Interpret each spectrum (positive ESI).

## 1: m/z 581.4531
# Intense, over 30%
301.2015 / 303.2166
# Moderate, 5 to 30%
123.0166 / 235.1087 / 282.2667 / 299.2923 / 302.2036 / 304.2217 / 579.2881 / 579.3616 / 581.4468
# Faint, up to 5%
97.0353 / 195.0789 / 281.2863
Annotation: No confident match or formula. RT = 7.8 min

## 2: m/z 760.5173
# Intense, over 30%
184.0527 / 575.5021 [C37H67O4+] / 576.5029 / 599.5020 [C39H67O4+] / 601.5179 [C39H69O4+]
# Moderate, 5 to 30%
71.0505 / 95.0557 / 97.0703 / 109.0740 / 154.9866 / 163.9862 / 185.0556 / 263.2231 [C14H31O4+] / 313.2672 / 337.2632 / 577.5027 [C33H69O7+] / 600.5040 / 602.5207 / 603.5294 / 604.5364 / 757.0366 / 757.4429 / 757.5304 / 757.5905 / 758.5800 / 760.5061 [C40H75NO10P+ precursor]
# Faint, up to 5%
757.3894 / 758.0264
Annotation: [M+H]+ of PS 34:2, C40H74NO10P (rule-based lipid annotation). RT = 7.9 min

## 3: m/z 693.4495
# Intense, over 30%
573.4865 [C35H66NaO4+] / 574.4898 / 575.5018 / 595.4681 [C37H64NaO4+] / 596.4719 / 597.4845 [C37H66NaO4+] / 599.5012 / 693.4504 [C37H67NaO8P+ precursor]
# Moderate, 5 to 30%
95.0544 / 120.9396 / 121.0743 / 135.0917 / 263.2215 [C14H31O4+] / 337.2585 / 439.2193 / 576.5031 / 593.4534 / 598.4850 / 600.5067 / 690.4201
# Faint, up to 5%
123.0901 / 137.1073 / 237.2018 / 264.2290 / 413.1967 / 551.3295 / 577.5097 / 691.4415
Annotation: Lipid PA 34:3 (C37H67O8P, [M+Na]+); chains and positions are not fixed. RT = 8.6 min

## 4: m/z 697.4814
# Intense, over 30%
575.4990 / 597.4847 [C39H65O4+] / 598.4861 / 599.5016 [C39H67O4+] / 600.5047
# Moderate, 5 to 30%
109.0739 / 119.0578 / 120.9381 / 121.0744 / 123.0894 / 151.1232 / 245.2102 [C14H29O3+] / 263.2212 [C14H31O4+] / 337.2653 / 338.2604 / 574.4922 / 576.5037 / 577.5095 / 596.4739 / 601.5122 / 615.4952 [C39H67O5+] / 695.3802 / 695.4660
# Faint, up to 5%
81.0384 / 154.9859 / 193.1384 / 694.4421 / 697.4752 [C39H70O8P+ precursor]
Annotation: Likely formula C39H69O8P ([M+H]+, ion C39H70O8P+). Class: Glycerophospholipids. RT = 8.7 min

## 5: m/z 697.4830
# Intense, over 30%
575.5042 [C37H67O4+] / 597.4849 [C39H65O4+] / 599.5023 [C39H67O4+] / 600.5058
# Moderate, 5 to 30%
95.0569 / 109.0727 / 120.9400 / 133.0766 / 154.9900 [C6H4O3P+] / 239.2245 / 263.2232 / 337.2621 / 433.2279 / 574.4951 / 576.5013 / 596.4730 / 598.4909 / 601.5096 / 694.4545 / 695.3836 / 695.4685
# Faint, up to 5%
81.0382 / 137.1080 / 338.2697
Annotation: Likely formula C39H69O8P ([M+H]+, ion C39H70O8P+). Class: Glycerophospholipids. RT = 9.0 min

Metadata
Organism or sample type: Chlorophyllum olivieri
MS platform: impact HD
This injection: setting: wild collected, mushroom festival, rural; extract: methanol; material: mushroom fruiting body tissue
Dataset: Mount Pisgah Mushrooms 2019 Samples
